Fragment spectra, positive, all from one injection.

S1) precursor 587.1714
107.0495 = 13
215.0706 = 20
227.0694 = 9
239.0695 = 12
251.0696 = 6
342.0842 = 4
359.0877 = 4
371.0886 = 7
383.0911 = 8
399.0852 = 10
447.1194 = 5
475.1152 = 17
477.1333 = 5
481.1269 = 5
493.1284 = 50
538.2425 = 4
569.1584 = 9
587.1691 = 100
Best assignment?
Ion C36H27O8+, likely [M+H]+ of C36H26O8; structure open. Estimated probability 0.96. Retention 5.6 min.
Chance of each structure for C36H26O8 [M+H]+: Oc1ccc(-c2oc3cc(O)c4c5c3c2-c2cc(O)cc(O)c2C(c2ccc(O)cc2)C5CC4c2cc(O)cc(O)c2)cc1 (in silico) (0.14); other (0.86)
Peak formulas, by exact mass: 107.0495: C7H7O+; 215.0706: C13H11O3+; 227.0694: C14H11O3+; 239.0695: C15H11O3+; 251.0696: C16H11O3+; 383.0911: C24H15O5+; 399.0852: C24H15O6+; 477.1333: C30H21O6+; 481.1269: C29H21O7+; 493.1284: C30H21O7+ (C6H6O lost); 569.1584: C36H25O7+ (H2O lost); 587.1691: C36H27O8+ (precursor)

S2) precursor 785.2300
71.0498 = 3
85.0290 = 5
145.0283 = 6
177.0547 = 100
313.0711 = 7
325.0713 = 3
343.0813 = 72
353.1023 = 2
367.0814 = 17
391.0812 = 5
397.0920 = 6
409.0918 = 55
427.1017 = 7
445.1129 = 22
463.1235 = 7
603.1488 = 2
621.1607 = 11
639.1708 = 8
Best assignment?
Ion C38H41O18+, likely [M+H]+ of C38H40O18; structure open. Likely class: Flavonoids. Estimated probability 0.99. Retention 5.6 min.
Peak formulas, by exact mass: 85.0290: C4H5O2+; 145.0283: C9H5O2+; 177.0547: C10H9O3+; 313.0711: C17H13O6+; 343.0813: C18H15O7+; 367.0814: C20H15O7+; 391.0812: C22H15O7+; 397.0920: C21H17O8+; 409.0918: C22H17O8+; 427.1017: C22H19O9+; 445.1129: C22H21O10+; 463.1235: C22H23O11+; 621.1607: C32H29O13+; 639.1708: C32H31O14+

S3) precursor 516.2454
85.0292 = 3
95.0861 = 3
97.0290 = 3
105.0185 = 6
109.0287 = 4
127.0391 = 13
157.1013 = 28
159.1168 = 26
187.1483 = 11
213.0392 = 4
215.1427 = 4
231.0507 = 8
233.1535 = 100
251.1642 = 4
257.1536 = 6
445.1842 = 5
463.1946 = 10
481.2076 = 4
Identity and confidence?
Ion C24H38NO11+, likely [M+NH4]+ of C24H34O11; structure open. Likely class: Prenol lipids. Estimated probability 0.97. Retention 5.8 min.
Peak formulas, by exact mass: 105.0185: C3H5O4+; 109.0287: C6H5O2+; 127.0391: C6H7O3+; 157.1013: C12H13+; 159.1168: C12H15+; 187.1483: C14H19+; 231.0507: C9H11O7+; 233.1535: C15H21O2+; 251.1642: C15H23O3+; 257.1536: C17H21O2+; 445.1842: C24H29O8+ (H9NO3 lost); 463.1946: C24H31O9+ (2 H2O + NH3 lost); 481.2076: C24H33O10+ (H2O + NH3 lost)

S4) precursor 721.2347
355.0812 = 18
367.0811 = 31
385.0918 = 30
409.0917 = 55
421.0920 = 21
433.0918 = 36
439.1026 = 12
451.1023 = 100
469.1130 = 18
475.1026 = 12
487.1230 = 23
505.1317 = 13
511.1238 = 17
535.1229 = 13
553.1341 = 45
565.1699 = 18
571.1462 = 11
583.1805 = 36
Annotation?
Ion C34H41O17+, likely [M+H]+ of C34H40O17; structure open. Estimated probability 0.99. Retention 5.3 min.
Peak formulas, by exact mass: 355.0812: C19H15O7+; 367.0811: C20H15O7+; 385.0918: C20H17O8+; 409.0917: C22H17O8+; 421.0920: C23H17O8+; 439.1026: C23H19O9+; 451.1023: C24H19O9+; 469.1130: C24H21O10+; 487.1230: C24H23O11+; 511.1238: C26H23O11+; 571.1462: C28H27O13+; 583.1805: C30H31O12+

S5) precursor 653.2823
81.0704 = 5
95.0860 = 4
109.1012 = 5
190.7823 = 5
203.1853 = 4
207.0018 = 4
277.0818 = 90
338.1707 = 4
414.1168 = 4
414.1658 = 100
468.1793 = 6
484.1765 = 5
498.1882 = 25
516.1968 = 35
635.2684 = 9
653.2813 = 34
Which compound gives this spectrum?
C32H36F3N8O4+ fits the precursor and fragments; [M+H]+ of C32H35F3N8O4. Structure not assigned. Retention 5.7 min.
Peak formulas, by exact mass: 81.0704: C6H9+; 95.0860: C7H11+; 109.1012: C8H13+; 635.2684: C32H34F3N8O3+ (H2O lost); 653.2813: C32H36F3N8O4+ (precursor)

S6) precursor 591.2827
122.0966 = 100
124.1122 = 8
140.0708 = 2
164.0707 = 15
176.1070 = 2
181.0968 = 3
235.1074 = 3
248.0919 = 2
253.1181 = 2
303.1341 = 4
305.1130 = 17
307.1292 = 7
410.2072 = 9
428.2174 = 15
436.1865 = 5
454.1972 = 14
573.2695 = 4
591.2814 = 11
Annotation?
Ion C32H39N4O7+, likely [M+H]+ of C32H38N4O7; structure open. Estimated probability 0.94. Retention 5.6 min.
Peak formulas, by exact mass: 122.0966: C8H12N+; 124.1122: C8H14N+; 164.0707: C9H10NO2+; 303.1341: C16H19N2O4+; 305.1130: C15H17N2O5+; 307.1292: C15H19N2O5+; 410.2072: C23H28N3O4+; 428.2174: C23H30N3O5+; 436.1865: C24H26N3O5+; 454.1972: C24H28N3O6+; 573.2695: C32H37N4O6+ (H2O lost); 591.2814: C32H39N4O7+ (precursor)

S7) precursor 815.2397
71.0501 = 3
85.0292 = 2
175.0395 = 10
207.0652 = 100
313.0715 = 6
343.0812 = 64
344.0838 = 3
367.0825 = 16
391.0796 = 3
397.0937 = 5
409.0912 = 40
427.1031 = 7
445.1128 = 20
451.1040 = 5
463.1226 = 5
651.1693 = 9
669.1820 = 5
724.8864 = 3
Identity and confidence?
Ion C39H43O19+, likely [M+H]+ of C39H42O19; structure open. Likely class: Flavonoids. Estimated probability 0.99. Retention 5.6 min.
Peak formulas, by exact mass: 175.0395: C10H7O3+; 207.0652: C11H11O4+; 313.0715: C17H13O6+; 343.0812: C18H15O7+; 367.0825: C20H15O7+; 397.0937: C21H17O8+; 409.0912: C22H17O8+; 427.1031: C22H19O9+; 445.1128: C22H21O10+; 451.1040: C24H19O9+; 463.1226: C22H23O11+; 651.1693: C33H31O14+; 669.1820: C33H33O15+

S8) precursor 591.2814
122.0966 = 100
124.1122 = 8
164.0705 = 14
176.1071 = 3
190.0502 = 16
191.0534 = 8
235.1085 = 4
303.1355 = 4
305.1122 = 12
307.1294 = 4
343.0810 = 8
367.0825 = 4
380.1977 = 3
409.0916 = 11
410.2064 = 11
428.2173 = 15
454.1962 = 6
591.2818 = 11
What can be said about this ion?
Ion C32H39N4O7+, likely [M+H]+ of C32H38N4O7; structure open. Estimated probability 0.91. Retention 5.5 min.
Peak formulas, by exact mass: 122.0966: C8H12N+; 124.1122: C8H14N+; 164.0705: C9H10NO2+; 190.0502: C10H8NO3+; 305.1122: C15H17N2O5+; 307.1294: C15H19N2O5+; 343.0810: C18H15O7+; 367.0825: C20H15O7+; 409.0916: C20H15N3O7+•; 410.2064: C23H28N3O4+; 428.2173: C23H30N3O5+; 454.1962: C24H28N3O6+; 591.2818: C32H39N4O7+ (precursor)

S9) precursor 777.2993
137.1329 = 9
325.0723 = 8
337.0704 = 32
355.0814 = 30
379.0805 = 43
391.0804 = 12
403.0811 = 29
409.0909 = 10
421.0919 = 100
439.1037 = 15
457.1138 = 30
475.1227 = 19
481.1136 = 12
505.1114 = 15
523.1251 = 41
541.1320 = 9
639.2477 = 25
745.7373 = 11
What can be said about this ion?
Unknown. Retention 5.6 min.

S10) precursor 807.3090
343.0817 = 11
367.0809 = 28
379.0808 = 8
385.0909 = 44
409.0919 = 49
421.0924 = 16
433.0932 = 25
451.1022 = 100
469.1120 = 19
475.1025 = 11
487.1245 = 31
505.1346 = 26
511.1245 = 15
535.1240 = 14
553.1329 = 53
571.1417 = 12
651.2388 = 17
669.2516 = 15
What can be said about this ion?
Unassigned. Retention 5.4 min.

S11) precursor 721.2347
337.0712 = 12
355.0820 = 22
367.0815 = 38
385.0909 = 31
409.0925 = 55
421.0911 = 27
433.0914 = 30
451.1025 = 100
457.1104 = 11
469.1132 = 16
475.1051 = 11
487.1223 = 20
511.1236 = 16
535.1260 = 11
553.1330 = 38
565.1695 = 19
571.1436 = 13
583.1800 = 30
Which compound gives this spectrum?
Ion C34H41O17+, likely [M+H]+ of C34H40O17; structure open. Estimated probability 0.99. Retention 5.3 min.
Peak formulas, by exact mass: 337.0712: C19H13O6+; 355.0820: C19H15O7+; 367.0815: C20H15O7+; 385.0909: C20H17O8+; 409.0925: C22H17O8+; 421.0911: C23H17O8+; 451.1025: C24H19O9+; 469.1132: C24H21O10+; 487.1223: C24H23O11+; 511.1236: C26H23O11+; 571.1436: C28H27O13+; 583.1800: C30H31O12+

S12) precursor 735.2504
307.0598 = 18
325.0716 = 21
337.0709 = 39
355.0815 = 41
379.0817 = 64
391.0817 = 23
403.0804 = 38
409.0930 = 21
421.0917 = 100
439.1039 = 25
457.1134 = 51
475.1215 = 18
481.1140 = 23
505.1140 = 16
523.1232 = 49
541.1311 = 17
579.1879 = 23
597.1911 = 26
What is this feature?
Not annotated. Retention 5.3 min.

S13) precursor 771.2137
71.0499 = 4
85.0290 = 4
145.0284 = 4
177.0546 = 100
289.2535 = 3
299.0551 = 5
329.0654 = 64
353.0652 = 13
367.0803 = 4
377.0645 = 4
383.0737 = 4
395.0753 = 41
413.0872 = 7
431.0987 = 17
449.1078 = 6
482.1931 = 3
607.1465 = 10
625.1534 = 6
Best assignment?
Composition C37H39O18+; not identified further. Likely class: Flavonoids. Estimated probability 1.00. Retention 5.3 min.
Peak formulas, by exact mass: 145.0284: C9H5O2+; 177.0546: C10H9O3+; 299.0551: C16H11O6+; 329.0654: C17H13O7+; 353.0652: C19H13O7+; 377.0645: C21H13O7+; 395.0753: C21H15O8+; 413.0872: C21H17O9+; 431.0987: C21H19O10+; 449.1078: C21H21O11+; 607.1465: C31H27O13+; 625.1534: C31H29O14+

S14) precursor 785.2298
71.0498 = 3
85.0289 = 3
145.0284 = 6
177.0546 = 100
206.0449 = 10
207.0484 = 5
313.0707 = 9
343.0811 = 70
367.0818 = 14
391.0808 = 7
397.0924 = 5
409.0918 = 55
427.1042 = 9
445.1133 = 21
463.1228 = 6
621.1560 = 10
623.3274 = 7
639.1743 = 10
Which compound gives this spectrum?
Ion C38H41O18+, likely [M+H]+ of C38H40O18; structure open. Likely class: Flavonoids. Estimated probability 0.99. Retention 5.6 min.
Peak formulas, by exact mass: 145.0284: C9H5O2+; 177.0546: C10H9O3+; 313.0707: C17H13O6+; 343.0811: C18H15O7+; 367.0818: C20H15O7+; 391.0808: C22H15O7+; 397.0924: C21H17O8+; 409.0918: C22H17O8+; 427.1042: C22H19O9+; 445.1133: C22H21O10+; 463.1228: C22H23O11+; 639.1743: C32H31O14+

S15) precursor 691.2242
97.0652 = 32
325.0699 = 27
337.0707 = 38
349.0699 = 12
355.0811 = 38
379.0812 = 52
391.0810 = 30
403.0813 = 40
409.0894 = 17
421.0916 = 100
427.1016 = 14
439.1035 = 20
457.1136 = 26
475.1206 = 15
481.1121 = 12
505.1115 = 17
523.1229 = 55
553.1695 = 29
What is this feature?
Ion C33H39O16+, likely [M+H]+ of C33H38O16; structure open. Likely class: Flavonoids. Estimated probability 0.99. Retention 5.3 min.
Peak formulas, by exact mass: 97.0652: C6H9O+; 325.0699: C18H13O6+; 337.0707: C19H13O6+; 349.0699: C20H13O6+; 355.0811: C19H15O7+; 379.0812: C21H15O7+; 391.0810: C22H15O7+; 421.0916: C23H17O8+; 427.1016: C22H19O9+; 439.1035: C23H19O9+; 457.1136: C23H21O10+; 481.1121: C25H21O10+; 553.1695: C29H29O11+

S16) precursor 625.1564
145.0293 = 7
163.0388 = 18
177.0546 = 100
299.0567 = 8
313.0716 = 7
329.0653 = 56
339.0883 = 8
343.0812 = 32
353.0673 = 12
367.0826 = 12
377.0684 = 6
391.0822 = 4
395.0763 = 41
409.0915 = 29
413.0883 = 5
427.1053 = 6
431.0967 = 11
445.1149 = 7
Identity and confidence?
Ion C31H29O14+, likely [M+H]+ of C31H28O14; structure open. Likely class: Flavonoids. Estimated probability 0.99. Retention 5.5 min.
Chance of each structure for C31H28O14 [M+H]+: COc1ccc(C=CC(=O)OC2C(c3c(O)cc4oc(-c5ccc(O)c(O)c5)cc(=O)c4c3O)OC(CO)C(O)C2O)cc1O (in silico) (0.13); 2''-O-Feruloylorientin, COc1cc(C=CC(=O)OC2C(c3c(O)cc(O)c4c(=O)cc(-c5ccc(O)c(O)c5)oc34)OC(CO)C(O)C2O)ccc1O (0.05); 4''-Methyl-6''-(3,4-dihydroxy-E-cinnamoyl)isoorientin, COC1C(COC(=O)C=Cc2ccc(O)c(O)c2)OC(c2c(O)cc3oc(-c4ccc(O)c(O)c4)cc(=O)c3c2O)C(O)C1O (0.04); COc1cc(C=CC(=O)OCC2OC(c3c(O)cc4oc(-c5ccc(O)c(O)c5)cc(=O)c4c3O)C(O)C(O)C2O)ccc1O (0.04); COc1ccc(C=CC(=O)Oc2cc3oc(-c4ccc(O)c(O)c4)cc(=O)c3c(O)c2C2OC(CO)C(O)C(O)C2O)cc1O (in silico) (0.04); other (0.70)
Peak formulas, by exact mass: 145.0293: C9H5O2+; 163.0388: C9H7O3+; 177.0546: C10H9O3+; 299.0567: C16H11O6+; 313.0716: C17H13O6+; 329.0653: C17H13O7+; 339.0883: C19H15O6+; 343.0812: C18H15O7+; 353.0673: C19H13O7+; 367.0826: C20H15O7+; 395.0763: C21H15O8+; 409.0915: C22H17O8+; 413.0883: C21H17O9+; 431.0967: C21H19O10+; 445.1149: C22H21O10+

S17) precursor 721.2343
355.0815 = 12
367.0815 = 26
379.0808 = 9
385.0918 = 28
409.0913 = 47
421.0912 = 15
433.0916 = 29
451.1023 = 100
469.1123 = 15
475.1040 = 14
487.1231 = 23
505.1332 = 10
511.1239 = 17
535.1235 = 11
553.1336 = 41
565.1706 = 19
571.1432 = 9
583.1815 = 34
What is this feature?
Ion C34H41O17+, likely [M+H]+ of C34H40O17; structure open. Estimated probability 0.99. Retention 5.3 min.
Peak formulas, by exact mass: 355.0815: C19H15O7+; 367.0815: C20H15O7+; 379.0808: C21H15O7+; 385.0918: C20H17O8+; 409.0913: C22H17O8+; 421.0912: C23H17O8+; 451.1023: C24H19O9+; 469.1123: C24H21O10+; 487.1231: C24H23O11+; 505.1332: C24H25O12+; 511.1239: C26H23O11+; 571.1432: C28H27O13+; 583.1815: C30H31O12+

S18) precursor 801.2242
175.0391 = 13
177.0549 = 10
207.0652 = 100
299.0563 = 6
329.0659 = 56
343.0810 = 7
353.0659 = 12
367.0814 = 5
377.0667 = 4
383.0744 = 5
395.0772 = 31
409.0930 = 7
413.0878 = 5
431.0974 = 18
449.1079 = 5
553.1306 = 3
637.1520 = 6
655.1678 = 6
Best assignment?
Ion C38H41O19+, likely [M+H]+ of C38H40O19; structure open. Likely class: Flavonoids. Estimated probability 0.95. Retention 5.3 min.
Peak formulas, by exact mass: 175.0391: C10H7O3+; 177.0549: C10H9O3+; 207.0652: C11H11O4+; 299.0563: C16H11O6+; 329.0659: C17H13O7+; 343.0810: C18H15O7+; 353.0659: C19H13O7+; 367.0814: C20H15O7+; 395.0772: C21H15O8+; 409.0930: C22H17O8+; 413.0878: C21H17O9+; 431.0974: C21H19O10+; 449.1079: C21H21O11+; 655.1678: C32H31O15+

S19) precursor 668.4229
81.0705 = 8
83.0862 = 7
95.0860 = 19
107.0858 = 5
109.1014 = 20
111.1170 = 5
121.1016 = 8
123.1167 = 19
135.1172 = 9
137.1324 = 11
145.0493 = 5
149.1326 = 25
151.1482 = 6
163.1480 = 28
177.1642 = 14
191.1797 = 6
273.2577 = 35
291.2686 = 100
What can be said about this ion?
Ion C32H62NO13+, likely [M+NH4]+ of C32H58O13; structure open. Likely class: Prenol lipids. Estimated probability 0.99. Retention 5.6 min.
Peak formulas, by exact mass: 81.0705: C6H9+; 83.0862: C6H11+; 95.0860: C7H11+; 107.0858: C8H11+; 109.1014: C8H13+; 111.1170: C8H15+; 121.1016: C9H13+; 123.1167: C9H15+; 135.1172: C10H15+; 137.1324: C10H17+; 145.0493: C6H9O4+; 149.1326: C11H17+; 151.1482: C11H19+; 163.1480: C12H19+; 177.1642: C13H21+; 191.1797: C14H23+; 273.2577: C20H33+; 291.2686: C20H35O+

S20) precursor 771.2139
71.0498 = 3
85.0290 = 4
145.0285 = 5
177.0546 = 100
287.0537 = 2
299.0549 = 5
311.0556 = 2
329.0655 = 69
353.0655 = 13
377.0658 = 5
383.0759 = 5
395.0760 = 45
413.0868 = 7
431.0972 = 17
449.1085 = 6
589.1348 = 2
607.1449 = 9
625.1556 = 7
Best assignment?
Composition C37H39O18+; not identified further. Likely class: Flavonoids. Estimated probability 1.00. Retention 5.3 min.
Peak formulas, by exact mass: 85.0290: C4H5O2+; 145.0285: C9H5O2+; 177.0546: C10H9O3+; 299.0549: C16H11O6+; 329.0655: C17H13O7+; 353.0655: C19H13O7+; 377.0658: C21H13O7+; 383.0759: C20H15O8+; 395.0760: C21H15O8+; 413.0868: C21H17O9+; 431.0972: C21H19O10+; 449.1085: C21H21O11+; 607.1449: C31H27O13+; 625.1556: C31H29O14+

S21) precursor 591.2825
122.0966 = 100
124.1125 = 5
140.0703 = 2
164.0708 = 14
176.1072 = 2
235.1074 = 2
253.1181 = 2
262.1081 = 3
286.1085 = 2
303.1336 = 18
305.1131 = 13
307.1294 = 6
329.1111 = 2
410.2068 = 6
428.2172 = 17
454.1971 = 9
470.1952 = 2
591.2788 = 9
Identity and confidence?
Ion C32H39N4O7+, likely [M+H]+ of C32H38N4O7; structure open. Estimated probability 0.92. Retention 5.6 min.
Peak formulas, by exact mass: 122.0966: C8H12N+; 124.1125: C8H14N+; 164.0708: C9H10NO2+; 303.1336: C16H19N2O4+; 305.1131: C15H17N2O5+; 307.1294: C15H19N2O5+; 410.2068: C23H28N3O4+; 428.2172: C23H30N3O5+; 454.1971: C24H28N3O6+; 591.2788: C32H39N4O7+ (precursor)

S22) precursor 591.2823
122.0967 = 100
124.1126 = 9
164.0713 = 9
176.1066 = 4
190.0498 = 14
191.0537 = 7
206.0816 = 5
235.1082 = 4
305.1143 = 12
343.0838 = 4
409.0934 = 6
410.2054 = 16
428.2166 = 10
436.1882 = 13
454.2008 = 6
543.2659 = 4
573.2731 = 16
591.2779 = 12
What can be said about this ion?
Ion C32H39N4O7+, likely [M+H]+ of C32H38N4O7; structure open. Estimated probability 0.91. Retention 5.5 min.
Peak formulas, by exact mass: 122.0967: C8H12N+; 124.1126: C8H14N+; 164.0713: C9H10NO2+; 190.0498: C10H8NO3+; 206.0816: C11H12NO3+; 235.1082: C12H15N2O3+; 305.1143: C15H17N2O5+; 343.0838: C19H11N4O3+; 410.2054: C20H30N2O7+•; 428.2166: C23H30N3O5+; 436.1882: C24H26N3O5+; 454.2008: C29H28NO4+; 573.2731: C32H37N4O6+ (H2O lost); 591.2779: C32H39N4O7+ (precursor)

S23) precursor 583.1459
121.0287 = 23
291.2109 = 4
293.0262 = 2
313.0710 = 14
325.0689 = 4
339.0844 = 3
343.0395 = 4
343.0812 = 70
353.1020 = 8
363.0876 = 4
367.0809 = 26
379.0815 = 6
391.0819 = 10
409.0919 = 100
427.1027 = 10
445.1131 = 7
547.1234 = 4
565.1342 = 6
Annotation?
Ion C29H27O13+, likely [M+H]+ of C29H26O13; structure open. Likely class: Flavonoids. Estimated probability 1.00. Retention 5.6 min.
Peak formulas, by exact mass: 121.0287: C7H5O2+; 313.0710: C17H13O6+; 343.0812: C18H15O7+; 353.1020: C20H17O6+; 367.0809: C20H15O7+; 379.0815: C21H15O7+; 391.0819: C22H15O7+; 409.0919: C22H17O8+; 427.1027: C22H19O9+; 445.1131: C22H21O10+; 547.1234: C29H23O11+ (2 H2O lost); 565.1342: C29H25O12+ (H2O lost)

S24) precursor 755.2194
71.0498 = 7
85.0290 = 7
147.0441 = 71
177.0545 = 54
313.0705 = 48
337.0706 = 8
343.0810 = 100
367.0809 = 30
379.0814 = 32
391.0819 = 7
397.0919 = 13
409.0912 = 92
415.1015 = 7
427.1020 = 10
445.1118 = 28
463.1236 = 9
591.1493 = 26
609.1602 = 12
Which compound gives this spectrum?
Ion C37H39O17+, likely [M+H]+ of C37H38O17; structure open. Likely class: Flavonoids. Estimated probability 0.99. Retention 5.5 min.
Peak formulas, by exact mass: 71.0498: C4H7O+; 85.0290: C4H5O2+; 147.0441: C9H7O2+; 177.0545: C10H9O3+; 313.0705: C17H13O6+; 337.0706: C19H13O6+; 343.0810: C18H15O7+; 367.0809: C20H15O7+; 379.0814: C21H15O7+; 391.0819: C22H15O7+; 397.0919: C21H17O8+; 409.0912: C22H17O8+; 415.1015: C21H19O9+; 427.1020: C22H19O9+; 445.1118: C22H21O10+; 463.1236: C22H23O11+; 591.1493: C31H27O12+; 609.1602: C31H29O13+

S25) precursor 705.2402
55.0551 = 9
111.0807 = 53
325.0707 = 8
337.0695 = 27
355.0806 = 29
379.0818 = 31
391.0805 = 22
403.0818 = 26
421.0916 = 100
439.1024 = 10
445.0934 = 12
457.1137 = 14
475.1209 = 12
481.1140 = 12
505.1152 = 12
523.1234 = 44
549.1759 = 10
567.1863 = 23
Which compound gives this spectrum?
Ion C34H41O16+, likely [M+H]+ of C34H40O16; structure open. Likely class: Flavonoids. Estimated probability 0.97. Retention 5.6 min.
Peak formulas, by exact mass: 55.0551: C4H7+; 111.0807: C7H11O+; 325.0707: C18H13O6+; 337.0695: C19H13O6+; 355.0806: C19H15O7+; 379.0818: C21H15O7+; 391.0805: C22H15O7+; 421.0916: C23H17O8+; 439.1024: C23H19O9+; 457.1137: C23H21O10+; 481.1140: C25H21O10+; 567.1863: C30H31O11+

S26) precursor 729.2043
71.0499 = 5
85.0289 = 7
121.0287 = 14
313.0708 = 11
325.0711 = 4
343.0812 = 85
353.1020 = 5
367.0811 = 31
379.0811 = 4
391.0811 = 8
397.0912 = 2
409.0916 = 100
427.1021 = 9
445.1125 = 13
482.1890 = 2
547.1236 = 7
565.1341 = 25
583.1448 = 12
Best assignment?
Ion C35H37O17+, likely [M+H]+ of C35H36O17; structure open. Likely class: Flavonoids. Estimated probability 0.90. Retention 5.3 min.
Peak formulas, by exact mass: 71.0499: C4H7O+; 85.0289: C4H5O2+; 121.0287: C7H5O2+; 313.0708: C17H13O6+; 343.0812: C18H15O7+; 353.1020: C20H17O6+; 367.0811: C20H15O7+; 391.0811: C22H15O7+; 409.0916: C22H17O8+; 427.1021: C22H19O9+; 445.1125: C22H21O10+; 547.1236: C29H23O11+; 565.1341: C29H25O12+; 583.1448: C29H27O13+

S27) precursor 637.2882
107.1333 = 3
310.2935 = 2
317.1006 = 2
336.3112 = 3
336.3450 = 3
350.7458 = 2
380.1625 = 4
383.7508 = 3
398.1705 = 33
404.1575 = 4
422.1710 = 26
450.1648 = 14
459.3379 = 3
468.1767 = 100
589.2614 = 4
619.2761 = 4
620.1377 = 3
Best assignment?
No confident match or formula. Retention 5.9 min.

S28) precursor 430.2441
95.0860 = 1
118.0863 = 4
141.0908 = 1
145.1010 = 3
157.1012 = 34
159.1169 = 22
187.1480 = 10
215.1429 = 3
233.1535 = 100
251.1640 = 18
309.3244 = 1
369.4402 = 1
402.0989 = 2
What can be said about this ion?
Ion C21H36NO8+, likely [M+NH4]+ of C21H32O8; structure open. Likely class: Prenol lipids. Estimated probability 0.99. Retention 5.4 min.
Peak formulas, by exact mass: 157.1012: C12H13+; 159.1169: C12H15+; 187.1480: C14H19+; 233.1535: C15H21O2+; 251.1640: C15H23O3+

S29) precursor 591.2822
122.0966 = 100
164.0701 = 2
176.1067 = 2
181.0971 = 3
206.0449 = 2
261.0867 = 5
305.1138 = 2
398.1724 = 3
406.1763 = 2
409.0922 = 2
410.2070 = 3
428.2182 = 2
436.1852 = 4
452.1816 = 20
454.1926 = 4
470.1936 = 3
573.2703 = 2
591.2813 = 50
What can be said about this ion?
Composition C32H39N4O7+; not identified further. Estimated probability 0.95. Retention 5.3 min.
Peak formulas, by exact mass: 122.0966: C8H12N+; 261.0867: C13H13N2O4+; 452.1816: C24H26N3O6+; 591.2813: C32H39N4O7+ (precursor)

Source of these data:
Species: Welwitschia mirabilis
Acquired on: Orbitrap Fusion
Material: leaf
Setting: botanical garden, adult live plants
Project: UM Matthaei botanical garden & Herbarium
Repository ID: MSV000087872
